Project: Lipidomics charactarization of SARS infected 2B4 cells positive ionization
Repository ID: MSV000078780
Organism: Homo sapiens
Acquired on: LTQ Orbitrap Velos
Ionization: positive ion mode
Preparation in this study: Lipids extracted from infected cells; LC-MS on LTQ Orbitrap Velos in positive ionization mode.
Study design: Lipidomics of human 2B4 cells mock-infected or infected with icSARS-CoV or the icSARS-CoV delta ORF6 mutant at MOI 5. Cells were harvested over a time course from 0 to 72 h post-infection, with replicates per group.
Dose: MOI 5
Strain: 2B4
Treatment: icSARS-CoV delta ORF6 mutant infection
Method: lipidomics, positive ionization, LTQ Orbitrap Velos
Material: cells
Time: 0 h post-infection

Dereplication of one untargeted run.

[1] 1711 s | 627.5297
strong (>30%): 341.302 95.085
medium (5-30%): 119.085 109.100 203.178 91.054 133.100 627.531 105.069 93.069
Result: C41H71O4+; most likely C41H72O5 as [M+H-H2O]+. No structure assigned. Class: Glycerolipids.
Peak formulas, by exact mass: 91.054: C7H7+ | 93.069: C7H9+ | 95.085: C7H11+ | 105.069: C8H9+ | 109.100: C8H13+ | 119.085: C9H11+ | 133.100: C10H13+ | 203.178: C15H23+ | 341.302: C21H41O3+ | 627.531: C41H71O4+ precursor

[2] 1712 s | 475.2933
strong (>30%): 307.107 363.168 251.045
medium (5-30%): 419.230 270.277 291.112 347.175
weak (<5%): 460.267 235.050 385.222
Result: C28H44O4P+; most likely C28H43O4P as [M+H]+. No structure assigned. Class: Organic phosphoric acids and derivatives.
Structure candidates for C28H43O4P [M+H]+, most likely first: bis(2,4-ditert-butylphenyl) hydrogen phosphate, CC(C)(C)c1ccc(OP(=O)(O)Oc2ccc(C(C)(C)C)cc2C(C)(C)C)c(C(C)(C)C)c1 0.35 | not listed 0.65
Peak formulas, by exact mass: 235.050: C12H12O3P+ | 251.045: C12H12O4P+ | 291.112: C16H20O3P+ | 307.107: C16H20O4P+ | 347.175: C20H28O3P+ | 363.168: C20H28O4P+ | 419.230: C24H36O4P+

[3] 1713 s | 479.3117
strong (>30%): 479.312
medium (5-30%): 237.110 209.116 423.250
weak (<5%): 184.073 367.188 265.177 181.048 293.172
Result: Formula only (level 4): ion C31H43O4+; adduct uncertain.
Peak formulas, by exact mass: 209.116: C12H17O3+ | 237.110: C13H17O4+ | 423.250: C27H35O4+ | 479.312: C31H43O4+ precursor
